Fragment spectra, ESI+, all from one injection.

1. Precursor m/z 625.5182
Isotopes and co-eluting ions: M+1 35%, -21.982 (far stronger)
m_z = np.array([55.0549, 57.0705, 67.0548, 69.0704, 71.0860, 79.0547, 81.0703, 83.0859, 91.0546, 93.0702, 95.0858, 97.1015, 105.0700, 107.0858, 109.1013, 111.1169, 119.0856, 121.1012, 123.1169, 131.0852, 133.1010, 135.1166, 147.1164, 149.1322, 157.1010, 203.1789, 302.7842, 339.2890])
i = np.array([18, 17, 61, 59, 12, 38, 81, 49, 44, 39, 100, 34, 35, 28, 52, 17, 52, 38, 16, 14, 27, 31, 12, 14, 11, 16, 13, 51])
label = ["C4H7+", "C4H9+", "C5H7+", "C5H9+", "C5H11+", "C6H7+", "C6H9+", "C6H11+", "C7H7+", "C7H9+", "C7H11+", "C7H13+", "C8H9+", "C8H11+", "C8H13+", "C8H15+", "C9H11+", "C9H13+", "C9H15+", "C10H11+", "C10H13+", "C10H15+", "C11H15+", "C11H17+", "C12H13+", "C15H23+", "", ""]
-> Ion C41H69O4+, likely [M+H-H2O]+ of C41H70O5; structure open. Estimated probability 0.91. RT 11.3 min. Collision energy 30.

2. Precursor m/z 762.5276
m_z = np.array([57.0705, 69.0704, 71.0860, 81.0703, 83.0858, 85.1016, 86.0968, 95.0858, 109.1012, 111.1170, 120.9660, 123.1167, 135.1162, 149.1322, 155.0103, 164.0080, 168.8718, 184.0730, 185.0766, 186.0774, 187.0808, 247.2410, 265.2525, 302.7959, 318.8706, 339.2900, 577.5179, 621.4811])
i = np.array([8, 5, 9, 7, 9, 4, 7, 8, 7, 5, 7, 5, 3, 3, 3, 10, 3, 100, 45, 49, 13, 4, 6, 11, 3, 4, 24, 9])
label = ["C4H9+", "C5H9+", "C5H11+", "C6H9+", "C6H11+", "C6H13+", "C5H12N+", "C7H11+", "C8H13+", "C8H15+", "", "C9H15+", "", "", "", "", "", "C5H15NO4P+", "", "C8H12NO4+", "", "", "C18H33O+", "", "", "", "", ""]
-> Lipid PS 34:1 (C40H76NO10P, [M+H]+); chains and positions are not fixed. Estimated probability 0.93. RT 11.2 min. Collision energy 30.

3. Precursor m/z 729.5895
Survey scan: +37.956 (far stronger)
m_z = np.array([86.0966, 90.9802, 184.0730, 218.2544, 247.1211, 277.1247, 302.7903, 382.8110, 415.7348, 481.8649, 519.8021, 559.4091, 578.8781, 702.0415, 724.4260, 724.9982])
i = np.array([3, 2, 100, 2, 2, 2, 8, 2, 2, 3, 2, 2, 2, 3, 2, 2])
label = ["", "", "C5H15NO4P+", "", "", "", "", "", "", "", "", "", "", "", "", ""]
-> SM 36:2;O2, C41H81N2O6P, [M+H]+; sphingomyelin by its class-specific fragments. RT 11.3 min. Collision energy 30.

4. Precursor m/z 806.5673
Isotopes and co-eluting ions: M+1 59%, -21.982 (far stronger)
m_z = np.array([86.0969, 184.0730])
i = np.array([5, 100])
label = ["C5H12N+", "C5H15NO4P+"]
-> Lipid PC 38:6 (C46H80NO8P, [M+H]+); chains and positions are not fixed. Estimated probability 0.96. RT 11.4 min. Collision energy 30.

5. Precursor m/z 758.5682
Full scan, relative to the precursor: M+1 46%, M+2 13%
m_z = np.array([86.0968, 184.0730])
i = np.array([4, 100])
label = ["C5H12N+", "C5H15NO4P+"]
-> Lipid PC 34:2 (C42H80NO8P, [M+H]+); chains and positions are not fixed. Estimated probability 0.99. RT 11.2 min. Collision energy 30.

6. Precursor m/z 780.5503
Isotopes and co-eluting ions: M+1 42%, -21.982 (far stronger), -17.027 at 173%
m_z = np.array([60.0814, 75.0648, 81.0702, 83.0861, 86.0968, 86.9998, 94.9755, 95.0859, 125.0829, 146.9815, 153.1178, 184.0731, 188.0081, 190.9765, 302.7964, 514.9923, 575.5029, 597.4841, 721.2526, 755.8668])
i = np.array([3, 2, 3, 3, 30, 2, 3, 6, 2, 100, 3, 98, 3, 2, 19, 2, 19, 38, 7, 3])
label = ["", "", "", "", "C5H12N+", "", "", "C7H11+", "", "C2H5NaO4P+", "", "", "", "", "", "", "C35H68NaO4+", "", "", ""]
-> Ion formula C42H80NNaO8P+; adduct and structure open. Likely class: Glycerophospholipids. Estimated probability 0.99. RT 11.3 min. Collision energy 30.

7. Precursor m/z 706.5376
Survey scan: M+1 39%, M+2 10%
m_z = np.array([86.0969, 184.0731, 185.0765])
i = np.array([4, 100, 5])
label = ["C5H12N+", "C5H15NO4P+", ""]
-> Ion C38H77NO8P+, likely [M+H]+ of C38H76NO8P; structure open. Estimated probability 0.97. RT 11.4 min. Collision energy 30.

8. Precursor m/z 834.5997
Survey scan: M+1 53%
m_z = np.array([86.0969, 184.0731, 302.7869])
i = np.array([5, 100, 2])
label = ["C5H12N+", "C5H15NO4P+", ""]
-> Fragments are those of a phosphatidylcholine. Mass fits PC 40:6, C48H84NO8P, as [M+H]+. RT 11.3 min. Collision energy 30.

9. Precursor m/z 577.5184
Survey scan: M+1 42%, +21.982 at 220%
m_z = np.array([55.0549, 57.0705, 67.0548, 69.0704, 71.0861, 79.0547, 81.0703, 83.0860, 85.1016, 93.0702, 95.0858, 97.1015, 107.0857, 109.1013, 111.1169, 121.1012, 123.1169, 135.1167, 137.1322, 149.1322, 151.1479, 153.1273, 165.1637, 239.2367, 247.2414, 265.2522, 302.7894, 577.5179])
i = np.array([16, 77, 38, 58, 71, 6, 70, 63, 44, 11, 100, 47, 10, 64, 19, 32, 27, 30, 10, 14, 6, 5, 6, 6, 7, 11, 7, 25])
label = ["C4H7+", "C4H9+", "C5H7+", "C5H9+", "C5H11+", "C6H7+", "C6H9+", "C6H11+", "C6H13+", "C7H9+", "C7H11+", "C7H13+", "C8H11+", "C8H13+", "C8H15+", "C9H13+", "C9H15+", "C10H15+", "C10H17+", "C11H17+", "C11H19+", "C10H17O+", "C12H21+", "C16H31O+", "", "C18H33O+", "", "C37H69O4+ precursor"]
-> Ion formula C37H69O4+; adduct and structure open. Likely class: Glycerolipids. Estimated probability 1.00. RT 11.4 min. Collision energy 30.

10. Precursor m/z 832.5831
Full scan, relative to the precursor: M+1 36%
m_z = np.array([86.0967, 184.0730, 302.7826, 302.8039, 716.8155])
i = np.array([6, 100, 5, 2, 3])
label = ["C5H12N+", "C5H15NO4P+", "", "", ""]
-> PC 40:7, C48H82NO8P, [M+H]+; phosphatidylcholine by its class-specific fragments. RT 11.3 min. Collision energy 30.

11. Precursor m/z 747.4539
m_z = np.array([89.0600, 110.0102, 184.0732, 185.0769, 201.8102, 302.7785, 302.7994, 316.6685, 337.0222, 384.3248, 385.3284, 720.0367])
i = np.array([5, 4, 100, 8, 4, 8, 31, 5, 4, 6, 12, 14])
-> No confident match or formula. RT 11.3 min. Collision energy 30.

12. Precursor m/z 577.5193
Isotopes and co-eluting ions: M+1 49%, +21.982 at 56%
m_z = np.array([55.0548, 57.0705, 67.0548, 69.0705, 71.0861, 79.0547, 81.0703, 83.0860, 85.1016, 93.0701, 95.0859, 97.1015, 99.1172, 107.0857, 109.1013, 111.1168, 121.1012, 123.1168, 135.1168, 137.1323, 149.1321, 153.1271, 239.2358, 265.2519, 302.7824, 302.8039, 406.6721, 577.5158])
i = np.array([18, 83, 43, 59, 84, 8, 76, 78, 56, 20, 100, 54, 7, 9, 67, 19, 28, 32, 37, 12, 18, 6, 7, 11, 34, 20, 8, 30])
label = ["C4H7+", "C4H9+", "C5H7+", "C5H9+", "C5H11+", "C6H7+", "C6H9+", "C6H11+", "C6H13+", "C7H9+", "C7H11+", "C7H13+", "C7H15+", "C8H11+", "C8H13+", "C8H15+", "C9H13+", "C9H15+", "C10H15+", "C10H17+", "C11H17+", "C10H17O+", "", "", "", "", "", "C37H69O4+ precursor"]
-> Ion formula C37H69O4+; adduct and structure open. Estimated probability 1.00. RT 11.2 min. Collision energy 30.

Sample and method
Instrument: Thermo Q Exactive HF-X Orbitrap
Study design: Hep3B liver cells expressing wild type or I148M mutant PNPLA3 were grown with or without oleic acid to study effects on the cellular lipidome. The design crosses genotype with oleic acid supplementation, with three biological replicates and technical injections each.
Sample metadata: method: data-dependent MS2, positive mode; run type: pooled QC; material: Hep3B Cells; chromatography: Reversed phase; Thermo Accucore C30 (150 x 2.1mm,2.6um)
Dataset: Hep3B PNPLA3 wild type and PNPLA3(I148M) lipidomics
